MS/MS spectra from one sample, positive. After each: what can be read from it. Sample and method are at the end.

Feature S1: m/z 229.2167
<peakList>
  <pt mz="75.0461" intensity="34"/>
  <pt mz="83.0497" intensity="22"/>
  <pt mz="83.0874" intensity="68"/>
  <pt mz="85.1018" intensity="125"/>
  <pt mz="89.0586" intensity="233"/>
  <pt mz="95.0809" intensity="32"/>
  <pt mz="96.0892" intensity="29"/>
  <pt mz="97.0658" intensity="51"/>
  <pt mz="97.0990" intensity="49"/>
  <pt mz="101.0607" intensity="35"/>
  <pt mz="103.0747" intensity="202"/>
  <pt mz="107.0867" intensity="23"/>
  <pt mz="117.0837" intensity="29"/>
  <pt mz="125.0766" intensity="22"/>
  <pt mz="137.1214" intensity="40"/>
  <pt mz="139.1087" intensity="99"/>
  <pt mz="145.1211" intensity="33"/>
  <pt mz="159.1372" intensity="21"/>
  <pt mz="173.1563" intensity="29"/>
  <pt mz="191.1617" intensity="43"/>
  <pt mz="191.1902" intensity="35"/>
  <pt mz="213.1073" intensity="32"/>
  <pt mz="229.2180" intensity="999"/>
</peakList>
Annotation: C14H29O2+; most likely C14H28O2 as [M+H]+. No structure assigned. Confidence 0.92. RT 406 s.
Chance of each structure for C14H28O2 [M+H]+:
Myristic acid, CCCCCCCCCCCCCC(=O)O 23%
Ethyl dodecanoate, CCCCCCCCCCCC(=O)OCC 20%
Methyl tridecanoate, CCCCCCCCCCCCC(=O)OC 14%
something else 43%
Peak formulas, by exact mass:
229.2180 = C14H29O2+ precursor
159.1372 = C9H19O2+ loss of C5H10
145.1211 = C8H17O2+ loss of C6H12
107.0867 = C8H11+
103.0747 = C5H11O2+
101.0607 = C5H9O2+
97.0658 = C6H9O+
85.1018 = C6H13+
83.0497 = C5H7O+

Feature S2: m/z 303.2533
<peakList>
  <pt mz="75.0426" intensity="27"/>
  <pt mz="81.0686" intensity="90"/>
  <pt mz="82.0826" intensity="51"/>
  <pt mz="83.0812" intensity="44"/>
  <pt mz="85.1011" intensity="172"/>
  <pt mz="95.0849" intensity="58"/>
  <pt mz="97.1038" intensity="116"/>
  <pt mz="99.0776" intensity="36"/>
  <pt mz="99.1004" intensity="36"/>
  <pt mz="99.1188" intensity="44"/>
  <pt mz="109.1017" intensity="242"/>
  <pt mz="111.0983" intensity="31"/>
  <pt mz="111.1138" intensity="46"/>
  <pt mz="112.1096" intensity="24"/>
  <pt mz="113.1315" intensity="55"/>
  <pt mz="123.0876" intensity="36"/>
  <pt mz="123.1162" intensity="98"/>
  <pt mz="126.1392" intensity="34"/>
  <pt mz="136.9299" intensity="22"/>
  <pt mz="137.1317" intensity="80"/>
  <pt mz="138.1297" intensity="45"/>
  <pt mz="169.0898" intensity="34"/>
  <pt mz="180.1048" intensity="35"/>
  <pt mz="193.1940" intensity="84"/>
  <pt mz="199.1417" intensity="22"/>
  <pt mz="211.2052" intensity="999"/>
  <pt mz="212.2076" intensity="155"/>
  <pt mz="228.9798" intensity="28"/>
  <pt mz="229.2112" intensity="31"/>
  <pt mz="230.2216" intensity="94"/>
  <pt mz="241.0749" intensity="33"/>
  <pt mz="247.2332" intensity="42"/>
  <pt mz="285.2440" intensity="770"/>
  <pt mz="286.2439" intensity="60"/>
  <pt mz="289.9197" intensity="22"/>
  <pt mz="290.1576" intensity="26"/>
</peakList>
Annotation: C17H34O4, [M+H]+: MG 14:0 or an isomer (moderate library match). The spectrum gives chain length, not branching or attachment site. Belongs to monoacylglycerol. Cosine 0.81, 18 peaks. RT 381 s.
Peak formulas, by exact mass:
285.2440 = C17H33O3+ loss of H2O
211.2052 = C14H27O+ loss of C3H8O3
193.1940 = C14H25+
137.1317 = C10H17+
123.1162 = C9H15+
113.1315 = C8H17+
109.1017 = C8H13+
95.0849 = C7H11+
85.1011 = C6H13+

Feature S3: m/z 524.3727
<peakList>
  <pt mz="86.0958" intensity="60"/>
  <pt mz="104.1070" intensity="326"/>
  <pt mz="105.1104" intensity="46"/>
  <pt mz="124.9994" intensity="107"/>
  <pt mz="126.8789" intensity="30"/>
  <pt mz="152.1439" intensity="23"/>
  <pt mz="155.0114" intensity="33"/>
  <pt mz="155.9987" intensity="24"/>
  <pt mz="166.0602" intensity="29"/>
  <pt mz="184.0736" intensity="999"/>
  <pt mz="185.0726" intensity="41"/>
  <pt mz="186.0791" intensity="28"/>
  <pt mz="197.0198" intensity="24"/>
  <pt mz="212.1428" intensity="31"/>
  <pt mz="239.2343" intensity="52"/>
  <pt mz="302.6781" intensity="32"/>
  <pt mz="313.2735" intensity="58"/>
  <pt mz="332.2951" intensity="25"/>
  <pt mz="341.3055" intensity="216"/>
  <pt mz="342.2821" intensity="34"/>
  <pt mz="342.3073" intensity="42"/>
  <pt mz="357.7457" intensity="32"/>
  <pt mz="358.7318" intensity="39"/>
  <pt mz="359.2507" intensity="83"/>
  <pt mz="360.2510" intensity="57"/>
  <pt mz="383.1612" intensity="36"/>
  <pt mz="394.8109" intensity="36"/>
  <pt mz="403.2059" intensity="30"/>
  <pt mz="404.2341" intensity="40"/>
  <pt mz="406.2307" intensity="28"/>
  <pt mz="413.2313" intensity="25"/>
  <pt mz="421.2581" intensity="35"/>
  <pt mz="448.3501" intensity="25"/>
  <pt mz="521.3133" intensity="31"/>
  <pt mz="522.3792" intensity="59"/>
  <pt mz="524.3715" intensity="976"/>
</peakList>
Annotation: lysophosphatidylcholine; LPC 18:0; C26H54NO7P; [M+H]+. Branching and the place of the chain on the backbone are not determined. RT 420 s.
Peak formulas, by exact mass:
524.3715 = C26H55NO7P+ precursor
341.3055 = C21H41O3+
313.2735 = C19H37O3+
184.0736 = C5H15NO4P+
124.9994 = C2H6O4P+
104.1070 = C5H14NO+
86.0958 = C5H12N+

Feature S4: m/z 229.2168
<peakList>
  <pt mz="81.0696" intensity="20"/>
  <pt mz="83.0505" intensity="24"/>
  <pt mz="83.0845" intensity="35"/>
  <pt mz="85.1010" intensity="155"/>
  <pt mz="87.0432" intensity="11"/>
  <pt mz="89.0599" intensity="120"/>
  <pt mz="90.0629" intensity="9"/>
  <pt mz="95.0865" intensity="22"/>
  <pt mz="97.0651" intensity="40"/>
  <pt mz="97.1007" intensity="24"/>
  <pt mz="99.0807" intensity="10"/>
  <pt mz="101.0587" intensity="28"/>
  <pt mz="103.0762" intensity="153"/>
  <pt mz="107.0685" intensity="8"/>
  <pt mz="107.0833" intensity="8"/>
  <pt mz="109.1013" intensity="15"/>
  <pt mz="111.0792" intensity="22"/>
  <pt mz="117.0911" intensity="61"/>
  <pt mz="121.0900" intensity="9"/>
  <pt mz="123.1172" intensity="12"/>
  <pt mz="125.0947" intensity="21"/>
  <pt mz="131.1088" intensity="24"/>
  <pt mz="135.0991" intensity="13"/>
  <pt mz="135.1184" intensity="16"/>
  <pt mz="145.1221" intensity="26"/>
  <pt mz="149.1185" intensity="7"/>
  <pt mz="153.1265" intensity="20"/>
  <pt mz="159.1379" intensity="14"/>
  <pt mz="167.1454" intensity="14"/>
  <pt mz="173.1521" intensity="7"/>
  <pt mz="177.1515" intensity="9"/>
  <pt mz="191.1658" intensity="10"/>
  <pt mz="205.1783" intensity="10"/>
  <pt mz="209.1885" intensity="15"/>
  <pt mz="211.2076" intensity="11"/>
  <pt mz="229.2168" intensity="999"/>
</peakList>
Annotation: [M+H]+ of C14H28O2. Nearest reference: FA 14:0; the fit is partial. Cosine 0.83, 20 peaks. RT 409 s.
Peak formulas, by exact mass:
229.2168 = C14H29O2+ precursor
117.0911 = C6H13O2+
109.1013 = C8H13+
103.0762 = C5H11O2+
101.0587 = C5H9O2+
97.1007 = C7H13+
97.0651 = C6H9O+
95.0865 = C7H11+
87.0432 = C4H7O2+
85.1010 = C6H13+
83.0845 = C6H11+
83.0505 = C5H7O+
81.0696 = C6H9+

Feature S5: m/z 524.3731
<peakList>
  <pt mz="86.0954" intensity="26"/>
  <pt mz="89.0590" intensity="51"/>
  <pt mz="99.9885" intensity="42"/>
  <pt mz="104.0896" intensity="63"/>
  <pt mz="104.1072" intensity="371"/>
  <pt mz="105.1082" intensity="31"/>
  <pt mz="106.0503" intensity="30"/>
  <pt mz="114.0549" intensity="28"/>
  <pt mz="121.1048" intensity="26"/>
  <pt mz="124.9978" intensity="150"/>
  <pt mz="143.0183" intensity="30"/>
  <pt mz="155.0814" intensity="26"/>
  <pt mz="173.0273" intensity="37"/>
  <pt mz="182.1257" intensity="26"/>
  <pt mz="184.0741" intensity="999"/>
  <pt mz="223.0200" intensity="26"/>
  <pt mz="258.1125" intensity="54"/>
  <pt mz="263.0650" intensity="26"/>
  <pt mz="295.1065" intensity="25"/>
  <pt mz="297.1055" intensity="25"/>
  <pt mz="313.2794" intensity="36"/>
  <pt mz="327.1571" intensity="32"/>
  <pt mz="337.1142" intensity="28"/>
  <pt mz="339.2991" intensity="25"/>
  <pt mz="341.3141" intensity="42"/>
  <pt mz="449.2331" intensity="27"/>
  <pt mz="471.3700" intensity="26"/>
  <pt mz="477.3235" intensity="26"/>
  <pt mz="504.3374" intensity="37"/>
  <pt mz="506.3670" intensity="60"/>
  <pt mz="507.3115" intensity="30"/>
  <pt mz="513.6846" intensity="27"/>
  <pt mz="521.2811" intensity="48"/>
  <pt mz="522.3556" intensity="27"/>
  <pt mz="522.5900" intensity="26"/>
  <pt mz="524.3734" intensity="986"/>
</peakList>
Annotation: [M+H]+ of LPC 18:0, C26H54NO7P (rule-based lipid annotation). The spectrum gives chain length, not branching or attachment site. RT 420 s.
Peak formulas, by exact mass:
524.3734 = C26H55NO7P+ precursor
184.0741 = C5H15NO4P+
104.1072 = C5H14NO+

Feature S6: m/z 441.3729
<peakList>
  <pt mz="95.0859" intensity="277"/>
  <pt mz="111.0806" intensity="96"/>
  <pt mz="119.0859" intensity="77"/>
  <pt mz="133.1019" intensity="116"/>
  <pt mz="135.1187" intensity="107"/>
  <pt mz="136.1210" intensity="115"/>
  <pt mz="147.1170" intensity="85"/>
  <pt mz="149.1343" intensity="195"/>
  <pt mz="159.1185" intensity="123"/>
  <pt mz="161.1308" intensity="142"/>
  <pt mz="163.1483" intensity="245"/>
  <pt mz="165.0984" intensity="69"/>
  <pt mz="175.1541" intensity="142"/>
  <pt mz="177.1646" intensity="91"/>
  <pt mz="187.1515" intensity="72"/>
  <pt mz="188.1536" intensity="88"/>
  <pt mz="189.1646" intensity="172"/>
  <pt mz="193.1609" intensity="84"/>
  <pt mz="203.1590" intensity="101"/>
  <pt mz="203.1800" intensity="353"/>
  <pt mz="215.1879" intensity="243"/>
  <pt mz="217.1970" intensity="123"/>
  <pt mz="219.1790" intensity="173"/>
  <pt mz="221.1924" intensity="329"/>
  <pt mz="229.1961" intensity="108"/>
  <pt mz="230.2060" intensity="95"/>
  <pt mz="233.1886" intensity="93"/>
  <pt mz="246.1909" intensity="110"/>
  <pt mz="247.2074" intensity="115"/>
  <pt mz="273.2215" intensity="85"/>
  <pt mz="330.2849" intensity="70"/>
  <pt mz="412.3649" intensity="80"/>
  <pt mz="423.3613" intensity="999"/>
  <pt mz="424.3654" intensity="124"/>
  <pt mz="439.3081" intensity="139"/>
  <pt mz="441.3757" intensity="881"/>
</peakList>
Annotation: The ion is C30H49O2+. Class: Prenol lipids. Confidence 1.00. RT 388 s.
Peak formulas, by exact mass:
441.3757 = C30H49O2+ precursor
423.3613 = C30H47O+ loss of H2O
273.2215 = C19H29O+
247.2074 = C17H27O+
233.1886 = C16H25O+
229.1961 = C17H25+
203.1800 = C15H23+
189.1646 = C14H21+
177.1646 = C13H21+
163.1483 = C12H19+
147.1170 = C11H15+
133.1019 = C10H13+
119.0859 = C9H11+
111.0806 = C7H11O+
95.0859 = C7H11+

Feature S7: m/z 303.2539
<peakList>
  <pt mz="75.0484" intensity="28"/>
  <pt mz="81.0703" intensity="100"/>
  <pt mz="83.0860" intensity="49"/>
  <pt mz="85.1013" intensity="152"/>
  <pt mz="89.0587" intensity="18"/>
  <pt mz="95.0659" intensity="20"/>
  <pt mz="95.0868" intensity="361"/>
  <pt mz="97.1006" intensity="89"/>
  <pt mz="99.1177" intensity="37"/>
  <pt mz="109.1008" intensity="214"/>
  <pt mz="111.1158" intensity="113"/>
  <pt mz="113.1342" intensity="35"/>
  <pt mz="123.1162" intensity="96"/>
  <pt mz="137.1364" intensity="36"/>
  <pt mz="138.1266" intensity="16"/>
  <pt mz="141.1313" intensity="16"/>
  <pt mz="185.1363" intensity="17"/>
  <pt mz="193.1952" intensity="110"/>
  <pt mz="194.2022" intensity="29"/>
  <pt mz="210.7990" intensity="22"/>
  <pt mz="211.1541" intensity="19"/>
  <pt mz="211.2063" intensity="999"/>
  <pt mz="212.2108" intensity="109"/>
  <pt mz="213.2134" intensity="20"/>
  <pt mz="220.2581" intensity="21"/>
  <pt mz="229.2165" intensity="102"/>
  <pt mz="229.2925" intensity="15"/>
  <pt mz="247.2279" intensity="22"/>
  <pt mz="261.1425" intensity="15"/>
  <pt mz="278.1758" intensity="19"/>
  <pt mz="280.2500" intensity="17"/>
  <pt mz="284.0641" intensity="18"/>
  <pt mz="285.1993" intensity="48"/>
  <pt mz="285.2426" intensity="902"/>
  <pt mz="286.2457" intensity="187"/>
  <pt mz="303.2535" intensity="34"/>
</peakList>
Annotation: MG 14:0, C17H34O4, [M+H]+ (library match). Branching and the place of the chain on the backbone are not determined. Compound class: monoacylglycerol. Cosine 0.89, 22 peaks. RT 381 s.
Peak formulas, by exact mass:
303.2535 = C17H35O4+ precursor
285.2426 = C17H33O3+ loss of H2O
247.2279 = C14H31O3+ loss of C3H4O
229.2165 = C14H29O2+ loss of C3H6O2
211.2063 = C14H27O+ loss of C3H8O3
193.1952 = C14H25+
123.1162 = C9H15+
111.1158 = C8H15+
109.1008 = C8H13+
99.1177 = C7H15+
97.1006 = C7H13+
95.0868 = C7H11+
85.1013 = C6H13+
83.0860 = C6H11+
81.0703 = C6H9+

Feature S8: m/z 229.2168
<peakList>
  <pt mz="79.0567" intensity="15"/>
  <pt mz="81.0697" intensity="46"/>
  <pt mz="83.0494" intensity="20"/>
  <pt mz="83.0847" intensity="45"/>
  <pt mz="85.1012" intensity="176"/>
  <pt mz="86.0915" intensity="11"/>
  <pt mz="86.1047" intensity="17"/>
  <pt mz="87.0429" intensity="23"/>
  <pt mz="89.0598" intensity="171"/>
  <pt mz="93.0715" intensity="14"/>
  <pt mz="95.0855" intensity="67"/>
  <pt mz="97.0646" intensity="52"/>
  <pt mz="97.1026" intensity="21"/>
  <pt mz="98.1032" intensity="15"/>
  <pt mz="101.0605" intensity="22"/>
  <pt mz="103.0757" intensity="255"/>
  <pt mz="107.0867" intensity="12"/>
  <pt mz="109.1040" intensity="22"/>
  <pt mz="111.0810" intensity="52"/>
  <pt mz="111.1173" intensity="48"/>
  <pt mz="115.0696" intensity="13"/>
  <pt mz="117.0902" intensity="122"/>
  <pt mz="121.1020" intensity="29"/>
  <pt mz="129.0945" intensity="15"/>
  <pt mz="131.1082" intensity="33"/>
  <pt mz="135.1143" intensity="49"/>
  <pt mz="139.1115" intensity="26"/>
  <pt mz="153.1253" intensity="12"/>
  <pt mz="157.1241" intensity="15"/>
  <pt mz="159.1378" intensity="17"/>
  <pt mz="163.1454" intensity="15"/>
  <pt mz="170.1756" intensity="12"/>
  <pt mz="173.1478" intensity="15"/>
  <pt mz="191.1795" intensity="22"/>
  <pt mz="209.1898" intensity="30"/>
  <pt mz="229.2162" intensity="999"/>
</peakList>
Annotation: C14H29O2+; most likely C14H28O2 as [M+H]+. No structure assigned. Confidence 0.96. RT 407 s.
Chance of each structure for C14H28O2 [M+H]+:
Ethyl dodecanoate, CCCCCCCCCCCC(=O)OCC 8%
Myristic acid, CCCCCCCCCCCCCC(=O)O 7%
something else 85%
Peak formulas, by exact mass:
229.2162 = C14H29O2+ precursor
159.1378 = C9H19O2+ loss of C5H10
121.1020 = C9H13+
117.0902 = C6H13O2+
111.1173 = C8H15+
111.0810 = C7H11O+
107.0867 = C8H11+
103.0757 = C5H11O2+
101.0605 = C5H9O2+
97.0646 = C6H9O+
95.0855 = C7H11+
87.0429 = C4H7O2+
85.1012 = C6H13+
83.0847 = C6H11+
83.0494 = C5H7O+
81.0697 = C6H9+

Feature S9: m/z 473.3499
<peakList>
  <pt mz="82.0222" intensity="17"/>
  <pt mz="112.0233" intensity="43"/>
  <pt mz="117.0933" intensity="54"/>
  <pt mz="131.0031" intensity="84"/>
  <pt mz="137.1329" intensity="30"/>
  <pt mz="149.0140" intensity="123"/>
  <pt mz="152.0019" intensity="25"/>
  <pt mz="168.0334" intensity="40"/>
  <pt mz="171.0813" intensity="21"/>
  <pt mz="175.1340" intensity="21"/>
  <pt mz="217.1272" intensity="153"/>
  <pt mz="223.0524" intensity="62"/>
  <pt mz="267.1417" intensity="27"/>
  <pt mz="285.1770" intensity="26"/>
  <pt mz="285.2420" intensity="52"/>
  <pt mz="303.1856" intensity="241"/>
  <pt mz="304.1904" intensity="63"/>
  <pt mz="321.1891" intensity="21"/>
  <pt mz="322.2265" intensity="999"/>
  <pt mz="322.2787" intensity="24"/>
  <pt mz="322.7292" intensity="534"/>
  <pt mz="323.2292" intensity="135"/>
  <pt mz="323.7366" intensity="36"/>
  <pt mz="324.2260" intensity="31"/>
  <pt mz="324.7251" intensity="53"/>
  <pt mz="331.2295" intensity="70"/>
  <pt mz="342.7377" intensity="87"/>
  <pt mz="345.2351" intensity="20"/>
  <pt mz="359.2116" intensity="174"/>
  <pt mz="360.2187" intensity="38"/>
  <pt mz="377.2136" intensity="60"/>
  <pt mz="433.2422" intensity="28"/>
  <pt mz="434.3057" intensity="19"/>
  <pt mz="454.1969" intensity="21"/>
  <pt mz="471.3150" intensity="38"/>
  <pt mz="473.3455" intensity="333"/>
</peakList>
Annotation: No confident match or formula. RT 381 s.

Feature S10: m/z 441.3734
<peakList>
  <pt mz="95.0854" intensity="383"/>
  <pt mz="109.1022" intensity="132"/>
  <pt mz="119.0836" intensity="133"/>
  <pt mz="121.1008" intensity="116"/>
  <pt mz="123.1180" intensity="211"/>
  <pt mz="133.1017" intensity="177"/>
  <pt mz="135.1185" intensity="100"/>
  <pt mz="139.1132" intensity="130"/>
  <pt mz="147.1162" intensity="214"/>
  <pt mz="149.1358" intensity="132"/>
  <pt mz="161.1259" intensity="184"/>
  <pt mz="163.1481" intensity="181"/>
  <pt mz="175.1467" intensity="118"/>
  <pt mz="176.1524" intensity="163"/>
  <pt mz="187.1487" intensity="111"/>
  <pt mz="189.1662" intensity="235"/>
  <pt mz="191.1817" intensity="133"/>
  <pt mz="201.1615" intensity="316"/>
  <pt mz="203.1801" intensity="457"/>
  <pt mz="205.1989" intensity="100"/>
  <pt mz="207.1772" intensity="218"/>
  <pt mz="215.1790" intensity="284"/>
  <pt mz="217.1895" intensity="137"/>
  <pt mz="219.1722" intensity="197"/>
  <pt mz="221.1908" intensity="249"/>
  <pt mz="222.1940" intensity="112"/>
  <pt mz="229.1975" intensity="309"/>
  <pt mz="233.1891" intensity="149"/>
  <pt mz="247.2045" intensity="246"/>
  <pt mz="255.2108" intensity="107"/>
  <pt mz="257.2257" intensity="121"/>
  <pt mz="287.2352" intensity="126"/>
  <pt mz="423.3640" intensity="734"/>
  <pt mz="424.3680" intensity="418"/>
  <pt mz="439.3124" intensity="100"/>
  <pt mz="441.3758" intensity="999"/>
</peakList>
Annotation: The ion is C30H49O2+. Confidence 1.00. RT 387 s.
Peak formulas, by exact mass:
441.3758 = C30H49O2+ precursor
423.3640 = C30H47O+ loss of H2O
287.2352 = C20H31O+
257.2257 = C19H29+
255.2108 = C19H27+
247.2045 = C17H27O+
233.1891 = C16H25O+
221.1908 = C15H25O+
215.1790 = C16H23+
203.1801 = C15H23+
187.1487 = C14H19+
163.1481 = C12H19+
147.1162 = C11H15+
133.1017 = C10H13+
123.1180 = C9H15+
121.1008 = C9H13+
109.1022 = C8H13+
95.0854 = C7H11+

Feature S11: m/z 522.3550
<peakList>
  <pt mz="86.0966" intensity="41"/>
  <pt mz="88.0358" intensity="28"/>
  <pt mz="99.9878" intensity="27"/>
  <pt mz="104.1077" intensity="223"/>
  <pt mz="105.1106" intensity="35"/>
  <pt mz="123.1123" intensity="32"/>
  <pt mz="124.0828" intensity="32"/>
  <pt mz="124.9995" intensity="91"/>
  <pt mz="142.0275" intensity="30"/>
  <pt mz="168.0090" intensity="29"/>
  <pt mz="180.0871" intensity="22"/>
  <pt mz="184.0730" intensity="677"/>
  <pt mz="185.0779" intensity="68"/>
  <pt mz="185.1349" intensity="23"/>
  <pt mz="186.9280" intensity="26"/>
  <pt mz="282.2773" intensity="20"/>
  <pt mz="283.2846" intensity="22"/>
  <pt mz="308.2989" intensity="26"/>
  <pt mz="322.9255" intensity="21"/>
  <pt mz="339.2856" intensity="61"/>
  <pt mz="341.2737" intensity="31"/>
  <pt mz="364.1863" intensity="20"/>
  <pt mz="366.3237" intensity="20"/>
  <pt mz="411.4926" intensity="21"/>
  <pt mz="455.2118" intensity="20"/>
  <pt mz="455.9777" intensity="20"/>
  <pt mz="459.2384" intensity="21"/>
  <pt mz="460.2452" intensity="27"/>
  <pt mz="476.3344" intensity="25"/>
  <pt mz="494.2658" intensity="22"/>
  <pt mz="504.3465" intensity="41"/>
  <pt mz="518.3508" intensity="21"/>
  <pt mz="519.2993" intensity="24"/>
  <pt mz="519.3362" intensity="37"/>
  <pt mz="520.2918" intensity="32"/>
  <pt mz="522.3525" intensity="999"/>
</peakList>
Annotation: lysophosphatidylcholine; LPC 18:1; C26H52NO7P; [M+H]+. RT 383 s.
Peak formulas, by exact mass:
522.3525 = C26H53NO7P+ precursor
504.3465 = C26H51NO6P+ loss of H2O
184.0730 = C5H15NO4P+
124.9995 = C2H6O4P+
104.1077 = C5H14NO+
86.0966 = C5H12N+

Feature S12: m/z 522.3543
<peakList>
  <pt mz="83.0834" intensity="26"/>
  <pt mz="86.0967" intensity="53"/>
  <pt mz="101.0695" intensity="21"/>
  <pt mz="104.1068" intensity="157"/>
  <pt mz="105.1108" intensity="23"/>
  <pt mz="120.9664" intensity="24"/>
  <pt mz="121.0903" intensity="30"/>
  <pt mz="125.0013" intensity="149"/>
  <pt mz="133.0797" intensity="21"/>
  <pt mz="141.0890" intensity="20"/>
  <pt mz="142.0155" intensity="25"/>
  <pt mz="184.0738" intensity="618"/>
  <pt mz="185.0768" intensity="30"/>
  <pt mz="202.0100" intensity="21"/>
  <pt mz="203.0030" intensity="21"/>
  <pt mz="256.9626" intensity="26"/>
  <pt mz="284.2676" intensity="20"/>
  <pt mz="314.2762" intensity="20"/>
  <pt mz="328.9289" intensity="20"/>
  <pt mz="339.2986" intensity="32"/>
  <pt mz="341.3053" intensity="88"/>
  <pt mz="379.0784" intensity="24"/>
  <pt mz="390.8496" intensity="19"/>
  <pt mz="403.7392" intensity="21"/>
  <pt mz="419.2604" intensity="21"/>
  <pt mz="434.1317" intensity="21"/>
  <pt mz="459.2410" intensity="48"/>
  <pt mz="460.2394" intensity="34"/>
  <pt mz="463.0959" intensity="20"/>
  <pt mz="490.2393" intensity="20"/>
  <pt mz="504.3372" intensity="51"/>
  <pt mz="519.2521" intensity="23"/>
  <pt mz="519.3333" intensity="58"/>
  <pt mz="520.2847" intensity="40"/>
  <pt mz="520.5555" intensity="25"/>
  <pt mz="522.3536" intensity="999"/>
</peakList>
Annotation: Fragments are those of a lysophosphatidylcholine. Mass fits LPC 18:1, C26H52NO7P, as [M+H]+. The chain is known only by its carbons and double bonds. RT 384 s.
Peak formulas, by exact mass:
522.3536 = C26H53NO7P+ precursor
341.3053 = C21H41O3+
184.0738 = C5H15NO4P+
104.1068 = C5H14NO+
86.0967 = C5H12N+

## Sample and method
Source: Homo sapiens
Mass spectrometer: impact
Preparation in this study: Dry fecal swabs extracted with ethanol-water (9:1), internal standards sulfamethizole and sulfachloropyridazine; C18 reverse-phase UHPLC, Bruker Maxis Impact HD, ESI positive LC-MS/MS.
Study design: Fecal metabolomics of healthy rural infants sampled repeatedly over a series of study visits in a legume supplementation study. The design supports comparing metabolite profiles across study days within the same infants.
Time: day 12
Material: feces
Extract: ethanol-water (9:1)
Method: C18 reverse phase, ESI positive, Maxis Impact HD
Clinical group: healthy
Title: Malawi Legume Study
